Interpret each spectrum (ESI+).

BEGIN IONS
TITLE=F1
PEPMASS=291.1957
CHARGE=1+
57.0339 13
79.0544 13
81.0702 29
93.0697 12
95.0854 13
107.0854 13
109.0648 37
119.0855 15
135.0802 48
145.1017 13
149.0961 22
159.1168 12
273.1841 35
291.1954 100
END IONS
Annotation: The ion is C18H27O3+. (p = 1.00). It comes off at 4.5 min.
Assigned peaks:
57.0339: C3H5O+
79.0544: C6H7+
81.0702: C6H9+
93.0697: C7H9+
95.0854: C7H11+
107.0854: C8H11+
109.0648: C7H9O+
119.0855: C9H11+
135.0802: C9H11O+
145.1017: C11H13+
149.0961: C10H13O+
159.1168: C12H15+
291.1954: C18H27O3+ precursor

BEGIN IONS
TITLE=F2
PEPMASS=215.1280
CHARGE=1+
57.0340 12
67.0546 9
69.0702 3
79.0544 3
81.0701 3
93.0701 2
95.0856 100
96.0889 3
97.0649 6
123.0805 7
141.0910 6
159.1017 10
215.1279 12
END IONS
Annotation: Ion C11H19O4+, likely [M+H]+ of C11H18O4; structure open. (p = 0.89). It comes off at 6.2 min.
Assigned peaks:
57.0340: C3H5O+
67.0546: C5H7+
95.0856: C7H11+
97.0649: C6H9O+
123.0805: C8H11O+
141.0910: C8H13O2+
159.1017: C8H15O3+
215.1279: C11H19O4+ precursor

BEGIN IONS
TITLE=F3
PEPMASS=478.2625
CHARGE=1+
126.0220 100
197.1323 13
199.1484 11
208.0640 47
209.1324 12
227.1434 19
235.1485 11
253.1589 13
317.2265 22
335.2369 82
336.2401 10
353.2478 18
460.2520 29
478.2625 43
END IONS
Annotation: [M+H-2H2O]+ of C26H43NO7S; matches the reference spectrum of CC(CCC(=O)NCCS(=O)(=O)O)C1CCC2C3C(O)CC4CC(=O)CCC4(C)C3CC(O)C12C. It comes off at 4.1 min.
Assigned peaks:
126.0220: C2H8NO3S+
197.1323: C15H17+
199.1484: C15H19+
208.0640: C7H14NO4S+
209.1324: C16H17+
227.1434: C16H19O+
235.1485: C18H19+
253.1589: C18H21O+
317.2265: C24H29+
335.2369: C24H31O+
353.2478: C24H33O2+
460.2520: C26H38NO4S+
478.2625: C26H40NO5S+ precursor

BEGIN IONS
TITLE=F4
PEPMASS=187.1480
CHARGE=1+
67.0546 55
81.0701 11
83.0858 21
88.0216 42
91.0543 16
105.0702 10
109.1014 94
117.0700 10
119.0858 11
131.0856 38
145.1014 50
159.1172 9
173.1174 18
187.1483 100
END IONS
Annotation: The ion is C14H19+. (p = 0.99). It comes off at 5.8 min.
Assigned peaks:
67.0546: C5H7+
81.0701: C6H9+
83.0858: C6H11+
91.0543: C7H7+
105.0702: C8H9+
109.1014: C8H13+
117.0700: C9H9+
119.0858: C9H11+
131.0856: C10H11+
145.1014: C11H13+
159.1172: C12H15+
187.1483: C14H19+ precursor

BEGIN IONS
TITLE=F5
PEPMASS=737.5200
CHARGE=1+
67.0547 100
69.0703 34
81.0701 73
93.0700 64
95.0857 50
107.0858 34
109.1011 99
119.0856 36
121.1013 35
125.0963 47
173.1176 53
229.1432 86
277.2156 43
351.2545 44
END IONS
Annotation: The ion is C42H73O10+. (p = 0.93). It comes off at 5.9 min.
Assigned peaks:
67.0547: C5H7+
69.0703: C5H9+
81.0701: C6H9+
93.0700: C7H9+
95.0857: C7H11+
107.0858: C8H11+
109.1011: C8H13+
119.0856: C9H11+
121.1013: C9H13+
125.0963: C8H13O+
173.1176: C9H17O3+
229.1432: C12H21O4+
277.2156: C18H29O2+
351.2545: C21H35O4+

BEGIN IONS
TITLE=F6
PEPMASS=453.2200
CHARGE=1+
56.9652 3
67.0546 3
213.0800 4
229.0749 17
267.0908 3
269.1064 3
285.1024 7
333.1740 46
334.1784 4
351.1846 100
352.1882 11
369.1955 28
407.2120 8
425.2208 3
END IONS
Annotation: Unassigned. It comes off at 6.0 min.

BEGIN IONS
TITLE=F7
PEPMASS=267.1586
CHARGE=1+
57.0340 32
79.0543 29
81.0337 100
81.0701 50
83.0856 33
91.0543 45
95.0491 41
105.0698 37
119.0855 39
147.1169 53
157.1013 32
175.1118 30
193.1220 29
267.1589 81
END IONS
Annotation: Ion C15H23O4+, likely [M+H]+ of C15H22O4; structure open. (p = 0.75). It comes off at 5.3 min.
Ranked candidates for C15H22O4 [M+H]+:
O=C(CCCCCCCc1ccco1)OCC1CO1 (in silico): 0.14
something else: 0.86
Assigned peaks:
57.0340: C3H5O+
79.0543: C6H7+
81.0337: C5H5O+
81.0701: C6H9+
83.0856: C6H11+
91.0543: C7H7+
95.0491: C6H7O+
105.0698: C8H9+
119.0855: C9H11+
147.1169: C11H15+
157.1013: C12H13+
175.1118: C12H15O+
193.1220: C12H17O2+
267.1589: C15H23O4+ precursor

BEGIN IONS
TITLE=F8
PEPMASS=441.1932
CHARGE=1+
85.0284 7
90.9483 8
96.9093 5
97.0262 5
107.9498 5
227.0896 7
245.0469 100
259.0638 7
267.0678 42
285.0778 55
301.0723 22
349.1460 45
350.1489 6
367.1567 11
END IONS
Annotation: Unassigned. It comes off at 5.2 min.

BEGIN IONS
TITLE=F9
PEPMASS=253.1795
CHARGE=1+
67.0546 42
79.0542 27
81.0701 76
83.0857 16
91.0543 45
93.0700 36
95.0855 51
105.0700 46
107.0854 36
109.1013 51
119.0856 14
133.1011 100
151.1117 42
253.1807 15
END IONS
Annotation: The ion is C15H25O3+. (p = 1.00). It comes off at 5.9 min.
Assigned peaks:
67.0546: C5H7+
79.0542: C6H7+
81.0701: C6H9+
83.0857: C6H11+
91.0543: C7H7+
93.0700: C7H9+
95.0855: C7H11+
105.0700: C8H9+
107.0854: C8H11+
109.1013: C8H13+
119.0856: C9H11+
133.1011: C10H13+
151.1117: C10H15O+
253.1807: C15H25O3+ precursor

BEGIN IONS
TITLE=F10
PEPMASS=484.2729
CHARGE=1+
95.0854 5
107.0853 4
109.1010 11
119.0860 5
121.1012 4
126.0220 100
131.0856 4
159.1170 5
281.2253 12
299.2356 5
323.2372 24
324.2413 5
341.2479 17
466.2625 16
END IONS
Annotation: Tentative composition C25H42NO6S+. Likely class: Steroids and steroid derivatives. (p = 0.89). It comes off at 3.4 min.
Assigned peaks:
95.0854: C7H11+
107.0853: C8H11+
109.1010: C8H13+
119.0860: C9H11+
121.1012: C9H13+
126.0220: C2H8NO3S+
159.1170: C12H15+
323.2372: C23H31O+
341.2479: C23H33O2+
466.2625: C25H40NO5S+

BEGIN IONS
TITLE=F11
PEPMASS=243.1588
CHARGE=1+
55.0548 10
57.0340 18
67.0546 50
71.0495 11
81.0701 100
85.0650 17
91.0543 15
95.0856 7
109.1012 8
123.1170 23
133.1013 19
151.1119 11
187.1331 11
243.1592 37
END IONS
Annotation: The ion is C13H23O4+. (p = 1.00). It comes off at 5.4 min.
Ranked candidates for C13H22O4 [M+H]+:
O=C(CCCCCCCC1CO1)OCC1CO1 (in silico): 0.08
something else: 0.92
Assigned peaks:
55.0548: C4H7+
57.0340: C3H5O+
67.0546: C5H7+
71.0495: C4H7O+
81.0701: C6H9+
85.0650: C5H9O+
91.0543: C7H7+
95.0856: C7H11+
109.1012: C8H13+
123.1170: C9H15+
133.1013: C10H13+
151.1119: C10H15O+
187.1331: C10H19O3+
243.1592: C13H23O4+ precursor

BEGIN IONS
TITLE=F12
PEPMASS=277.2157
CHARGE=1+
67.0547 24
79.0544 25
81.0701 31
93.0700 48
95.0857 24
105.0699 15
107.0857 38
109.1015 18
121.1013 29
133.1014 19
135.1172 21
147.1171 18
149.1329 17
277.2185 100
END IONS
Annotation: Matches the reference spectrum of FA 18:4: C18H28O2, ion [M+H]+. Belongs to fatty acid. It comes off at 4.1 min.
Assigned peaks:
67.0547: C5H7+
79.0544: C6H7+
81.0701: C6H9+
93.0700: C7H9+
95.0857: C7H11+
105.0699: C8H9+
107.0857: C8H11+
109.1015: C8H13+
121.1013: C9H13+
133.1014: C10H13+
135.1172: C10H15+
147.1171: C11H15+
149.1329: C11H17+
277.2185: C18H29O2+ precursor

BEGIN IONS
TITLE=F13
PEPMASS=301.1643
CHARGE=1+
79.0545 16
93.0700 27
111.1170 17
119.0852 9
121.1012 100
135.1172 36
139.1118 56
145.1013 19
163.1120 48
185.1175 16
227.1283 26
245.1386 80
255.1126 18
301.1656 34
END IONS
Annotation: The ion is C15H25O6+. (p = 0.99). It comes off at 3.4 min.
Assigned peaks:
79.0545: C6H7+
93.0700: C7H9+
111.1170: C8H15+
119.0852: C9H11+
121.1012: C9H13+
135.1172: C10H15+
139.1118: C9H15O+
145.1013: C11H13+
163.1120: C11H15O+
185.1175: C10H17O3+
227.1283: C12H19O4+
245.1386: C12H21O5+
301.1656: C15H25O6+ precursor

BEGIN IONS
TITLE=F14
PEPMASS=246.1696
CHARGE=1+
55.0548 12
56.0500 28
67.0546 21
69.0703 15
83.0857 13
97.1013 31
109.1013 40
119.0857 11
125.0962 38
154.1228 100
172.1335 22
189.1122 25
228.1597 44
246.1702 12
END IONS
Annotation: The ion is C12H24NO4+. (p = 1.00). It comes off at 6.0 min.
Assigned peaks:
55.0548: C4H7+
56.0500: C3H6N+
67.0546: C5H7+
69.0703: C5H9+
83.0857: C6H11+
97.1013: C7H13+
109.1013: C8H13+
119.0857: C9H11+
125.0962: C8H13O+
154.1228: C9H16NO+
172.1335: C9H18NO2+
189.1122: C9H17O4+
228.1597: C12H22NO3+
246.1702: C12H24NO4+ precursor

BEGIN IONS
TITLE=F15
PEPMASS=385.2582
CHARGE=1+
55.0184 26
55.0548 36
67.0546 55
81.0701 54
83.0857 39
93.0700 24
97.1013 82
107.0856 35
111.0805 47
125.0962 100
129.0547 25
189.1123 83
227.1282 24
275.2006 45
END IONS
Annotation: Tentative composition C21H37O6+. (p = 0.89). It comes off at 5.3 min.
Assigned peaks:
55.0184: C3H3O+
55.0548: C4H7+
67.0546: C5H7+
81.0701: C6H9+
83.0857: C6H11+
93.0700: C7H9+
97.1013: C7H13+
107.0856: C8H11+
111.0805: C7H11O+
125.0962: C8H13O+
129.0547: C6H9O3+
189.1123: C9H17O4+
227.1282: C12H19O4+
275.2006: C18H27O2+

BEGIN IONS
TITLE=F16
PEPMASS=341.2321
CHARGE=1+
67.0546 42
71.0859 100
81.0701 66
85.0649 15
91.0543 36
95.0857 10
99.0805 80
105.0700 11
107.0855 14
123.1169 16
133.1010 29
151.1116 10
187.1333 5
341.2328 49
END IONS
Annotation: The ion is C19H33O5+. Another ion of the same compound would help confirm this. (p = 0.97). It comes off at 5.4 min.
Assigned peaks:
67.0546: C5H7+
71.0859: C5H11+
81.0701: C6H9+
85.0649: C5H9O+
91.0543: C7H7+
95.0857: C7H11+
99.0805: C6H11O+
105.0700: C8H9+
107.0855: C8H11+
123.1169: C9H15+
133.1010: C10H13+
151.1116: C10H15O+
187.1333: C10H19O3+
341.2328: C19H33O5+ precursor

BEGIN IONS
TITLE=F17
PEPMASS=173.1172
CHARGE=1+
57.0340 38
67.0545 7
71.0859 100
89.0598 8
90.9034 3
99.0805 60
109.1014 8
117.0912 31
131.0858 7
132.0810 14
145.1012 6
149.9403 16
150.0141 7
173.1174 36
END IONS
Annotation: The ion is C9H17O3+. (p = 1.00). It comes off at 5.4 min.
Ranked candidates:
[(2R)-2,3-dihydroxypropyl] hexanoate, CCCCCC(=O)OCC(O)CO as [M+H-H2O]+: 0.28
oxiran-2-ylmethyl hexanoate, CCCCCC(=O)OCC1CO1 as [M+H]+: 0.07
something else: 0.65
Assigned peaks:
57.0340: C3H5O+
67.0545: C5H7+
71.0859: C5H11+
89.0598: C4H9O2+
99.0805: C6H11O+
109.1014: C8H13+
117.0912: C6H13O2+
173.1174: C9H17O3+ precursor

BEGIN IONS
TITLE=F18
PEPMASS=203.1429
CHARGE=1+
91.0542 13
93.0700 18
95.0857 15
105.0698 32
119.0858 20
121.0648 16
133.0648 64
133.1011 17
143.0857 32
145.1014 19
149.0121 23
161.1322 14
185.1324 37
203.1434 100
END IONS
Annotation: The ion is C14H19O+. (p = 1.00). It comes off at 5.9 min.
Assigned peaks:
91.0542: C7H7+
93.0700: C7H9+
95.0857: C7H11+
105.0698: C8H9+
119.0858: C9H11+
121.0648: C8H9O+
133.0648: C9H9O+
133.1011: C10H13+
143.0857: C11H11+
145.1014: C11H13+
161.1322: C12H17+
185.1324: C14H17+
203.1434: C14H19O+ precursor

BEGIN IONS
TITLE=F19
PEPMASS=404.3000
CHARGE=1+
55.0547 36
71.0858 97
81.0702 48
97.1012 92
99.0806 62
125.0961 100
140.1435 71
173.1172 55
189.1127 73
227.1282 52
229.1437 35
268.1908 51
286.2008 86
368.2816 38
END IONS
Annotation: Tentative composition C21H42NO6+. (p = 0.75). It comes off at 5.2 min.
Assigned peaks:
55.0547: C4H7+
71.0858: C5H11+
81.0702: C6H9+
97.1012: C7H13+
99.0806: C6H11O+
125.0961: C8H13O+
140.1435: C9H18N+
173.1172: C9H17O3+
189.1127: C9H17O4+
229.1437: C12H21O4+
286.2008: C15H28NO4+

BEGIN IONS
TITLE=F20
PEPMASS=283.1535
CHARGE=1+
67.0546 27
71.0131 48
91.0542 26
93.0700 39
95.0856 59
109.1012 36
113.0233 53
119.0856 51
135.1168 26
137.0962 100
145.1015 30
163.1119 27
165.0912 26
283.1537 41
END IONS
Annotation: The ion is C15H23O5+. (p = 0.99). It comes off at 4.6 min.
Assigned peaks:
67.0546: C5H7+
71.0131: C3H3O2+
91.0542: C7H7+
93.0700: C7H9+
95.0856: C7H11+
109.1012: C8H13+
113.0233: C5H5O3+
119.0856: C9H11+
135.1168: C10H15+
137.0962: C9H13O+
145.1015: C11H13+
163.1119: C11H15O+
165.0912: C10H13O2+
283.1537: C15H23O5+ precursor

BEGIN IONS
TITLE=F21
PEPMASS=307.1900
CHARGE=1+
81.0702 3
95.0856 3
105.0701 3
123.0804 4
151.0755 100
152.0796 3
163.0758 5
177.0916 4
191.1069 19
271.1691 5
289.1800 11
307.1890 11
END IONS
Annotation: The ion is C18H27O4+. (p = 1.00). It comes off at 4.2 min.
Assigned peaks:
151.0755: C9H11O2+
163.0758: C10H11O2+
191.1069: C12H15O2+
271.1691: C18H23O2+
289.1800: C18H25O3+
307.1890: C18H27O4+ precursor

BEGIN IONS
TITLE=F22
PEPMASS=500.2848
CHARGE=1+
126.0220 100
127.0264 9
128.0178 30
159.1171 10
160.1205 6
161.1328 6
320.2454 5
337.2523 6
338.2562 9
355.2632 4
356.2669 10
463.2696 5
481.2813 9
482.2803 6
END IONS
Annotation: Formula only (level 4): C24H36F3N5O3, [M+H]+. It comes off at 3.8 min.
Assigned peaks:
128.0178: C5H2F2N2+•
159.1171: C12H15+
356.2669: C17H34N5O3+

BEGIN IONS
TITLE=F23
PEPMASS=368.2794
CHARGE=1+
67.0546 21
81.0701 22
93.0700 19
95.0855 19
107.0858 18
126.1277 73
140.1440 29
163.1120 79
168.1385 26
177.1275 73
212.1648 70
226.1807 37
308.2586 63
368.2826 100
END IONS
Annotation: No confident match or formula. It comes off at 6.2 min.

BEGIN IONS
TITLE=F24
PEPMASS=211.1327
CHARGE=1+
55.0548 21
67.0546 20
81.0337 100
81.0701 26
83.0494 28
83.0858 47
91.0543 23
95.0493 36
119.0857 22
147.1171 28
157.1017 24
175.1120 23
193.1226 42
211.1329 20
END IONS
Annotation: The ion is C12H19O3+. (p = 1.00). It comes off at 5.4 min.
Assigned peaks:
55.0548: C4H7+
67.0546: C5H7+
81.0337: C5H5O+
81.0701: C6H9+
83.0494: C5H7O+
83.0858: C6H11+
91.0543: C7H7+
95.0493: C6H7O+
119.0857: C9H11+
147.1171: C11H15+
157.1017: C12H13+
175.1120: C12H15O+
193.1226: C12H17O2+
211.1329: C12H19O3+ precursor

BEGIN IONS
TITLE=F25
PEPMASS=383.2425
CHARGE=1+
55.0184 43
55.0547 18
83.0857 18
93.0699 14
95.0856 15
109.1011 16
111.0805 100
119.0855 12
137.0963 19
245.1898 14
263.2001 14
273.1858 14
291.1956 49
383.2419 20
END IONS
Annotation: The ion is C21H35O6+. (p = 0.95). It comes off at 4.8 min.
Assigned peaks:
55.0184: C3H3O+
55.0547: C4H7+
83.0857: C6H11+
93.0699: C7H9+
95.0856: C7H11+
109.1011: C8H13+
111.0805: C7H11O+
119.0855: C9H11+
137.0963: C9H13O+
245.1898: C17H25O+
263.2001: C17H27O2+
273.1858: C18H25O2+
291.1956: C18H27O3+
383.2419: C21H35O6+ precursor

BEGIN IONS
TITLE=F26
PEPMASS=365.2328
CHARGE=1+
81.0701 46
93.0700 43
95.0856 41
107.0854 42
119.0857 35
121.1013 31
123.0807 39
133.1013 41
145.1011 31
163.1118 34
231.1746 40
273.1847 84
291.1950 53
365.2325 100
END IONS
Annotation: The ion is C21H33O5+. (p = 1.00). It comes off at 4.1 min.
Assigned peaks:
81.0701: C6H9+
93.0700: C7H9+
95.0856: C7H11+
107.0854: C8H11+
119.0857: C9H11+
121.1013: C9H13+
123.0807: C8H11O+
133.1013: C10H13+
145.1011: C11H13+
163.1118: C11H15O+
231.1746: C16H23O+
273.1847: C18H25O2+
291.1950: C18H27O3+
365.2325: C21H33O5+ precursor

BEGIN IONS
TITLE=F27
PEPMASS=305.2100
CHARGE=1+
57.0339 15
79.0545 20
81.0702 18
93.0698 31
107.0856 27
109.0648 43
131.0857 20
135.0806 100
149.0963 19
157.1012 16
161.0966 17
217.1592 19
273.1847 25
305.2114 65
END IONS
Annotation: The ion is C19H29O3+. (p = 0.99). It comes off at 5.2 min.
Ranked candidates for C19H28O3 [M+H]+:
CCC#CCC1C(=O)C=CC1CCCCCCCC(=O)OC: 0.10
methyl 12-hexa-1,3-dienoxydodeca-6,9,11-trienoate, CCC=CC=COC=CC=CCC=CCCCCC(=O)OC: 0.04
something else: 0.86
Assigned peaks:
57.0339: C3H5O+
79.0545: C6H7+
81.0702: C6H9+
93.0698: C7H9+
107.0856: C8H11+
109.0648: C7H9O+
131.0857: C10H11+
135.0806: C9H11O+
149.0963: C10H13O+
157.1012: C12H13+
161.0966: C11H13O+
217.1592: C15H21O+
273.1847: C18H25O2+
305.2114: C19H29O3+ precursor

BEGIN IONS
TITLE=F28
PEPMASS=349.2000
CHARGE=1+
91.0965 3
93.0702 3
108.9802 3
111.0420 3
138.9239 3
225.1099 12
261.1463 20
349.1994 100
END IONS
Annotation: Ion C18H30NaO5+, likely [M+Na]+ of C18H30O5; structure open. (p = 0.96). It comes off at 4.5 min.
Ranked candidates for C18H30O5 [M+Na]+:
CCC(O)C1CC(C=CC=CCCCCCCCC(=O)O)OO1: 0.09
something else: 0.91
Assigned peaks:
93.0702: C7H9+
111.0420: C4H8NaO2+
225.1099: C10H18NaO4+
261.1463: C14H22NaO3+
349.1994: C18H30NaO5+ precursor

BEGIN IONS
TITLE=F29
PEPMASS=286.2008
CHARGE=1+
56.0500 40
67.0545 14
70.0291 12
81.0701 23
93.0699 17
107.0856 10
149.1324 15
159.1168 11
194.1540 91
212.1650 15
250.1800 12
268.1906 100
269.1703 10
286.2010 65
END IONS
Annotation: The ion is C15H28NO4+. (p = 0.99). It comes off at 5.9 min.
Assigned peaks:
56.0500: C3H6N+
67.0545: C5H7+
70.0291: C3H4NO+
81.0701: C6H9+
93.0699: C7H9+
107.0856: C8H11+
149.1324: C11H17+
159.1168: C12H15+
194.1540: C12H20NO+
212.1650: C12H22NO2+
250.1800: C15H24NO2+
268.1906: C15H26NO3+
286.2010: C15H28NO4+ precursor

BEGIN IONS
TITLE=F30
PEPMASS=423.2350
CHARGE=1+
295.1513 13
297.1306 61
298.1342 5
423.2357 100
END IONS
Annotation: The ion is C21H36NaO7+. (p = 0.96). It comes off at 4.8 min.
Assigned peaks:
295.1513: C14H24NaO5+
297.1306: C13H22NaO6+
423.2357: C21H36NaO7+ precursor

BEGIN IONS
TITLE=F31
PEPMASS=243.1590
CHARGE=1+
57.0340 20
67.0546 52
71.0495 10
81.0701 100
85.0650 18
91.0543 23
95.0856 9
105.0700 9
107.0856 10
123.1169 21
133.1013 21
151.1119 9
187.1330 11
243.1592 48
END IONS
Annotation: The ion is C13H23O4+. (p = 1.00). It comes off at 6.2 min.
Ranked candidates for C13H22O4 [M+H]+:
O=C(CCCCCCCC1CO1)OCC1CO1 (in silico): 0.08
something else: 0.92
Assigned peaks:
57.0340: C3H5O+
67.0546: C5H7+
71.0495: C4H7O+
81.0701: C6H9+
85.0650: C5H9O+
91.0543: C7H7+
95.0856: C7H11+
105.0700: C8H9+
107.0856: C8H11+
123.1169: C9H15+
133.1013: C10H13+
151.1119: C10H15O+
187.1330: C10H19O3+
243.1592: C13H23O4+ precursor

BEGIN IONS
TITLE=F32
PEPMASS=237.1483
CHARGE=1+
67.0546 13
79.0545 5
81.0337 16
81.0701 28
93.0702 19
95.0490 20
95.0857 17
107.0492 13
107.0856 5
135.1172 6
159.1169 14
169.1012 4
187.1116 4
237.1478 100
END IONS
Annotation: The ion is C14H21O3+. (p = 0.99). It comes off at 5.5 min.
Assigned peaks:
67.0546: C5H7+
79.0545: C6H7+
81.0337: C5H5O+
81.0701: C6H9+
93.0702: C7H9+
95.0490: C6H7O+
95.0857: C7H11+
107.0492: C7H7O+
107.0856: C8H11+
135.1172: C10H15+
159.1169: C12H15+
169.1012: C13H13+
187.1116: C13H15O+
237.1478: C14H21O3+ precursor

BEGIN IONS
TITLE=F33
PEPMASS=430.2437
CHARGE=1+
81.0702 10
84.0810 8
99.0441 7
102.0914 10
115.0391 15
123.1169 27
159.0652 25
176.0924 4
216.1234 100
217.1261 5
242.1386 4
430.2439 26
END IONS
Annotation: The ion is C21H36NO8+. Likely class: Carboxylic acids and derivatives. (p = 0.99). It comes off at 3.0 min.
Assigned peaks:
81.0702: C6H9+
84.0810: C5H10N+
99.0441: C5H7O2+
102.0914: C5H12NO+
115.0391: C5H7O3+
123.1169: C9H15+
159.0652: C7H11O4+
216.1234: C10H18NO4+
430.2439: C21H36NO8+ precursor

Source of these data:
Source: Mus musculus
Acquired on: Q Exactive
Study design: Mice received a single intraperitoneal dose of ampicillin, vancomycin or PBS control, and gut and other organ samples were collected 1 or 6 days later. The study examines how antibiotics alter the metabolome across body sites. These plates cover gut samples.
Material: gallbladder
Method: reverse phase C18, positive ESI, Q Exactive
Extract: methanol-water (1:1)
Project: ABX 3D Mouse Plates 1-16
Accession: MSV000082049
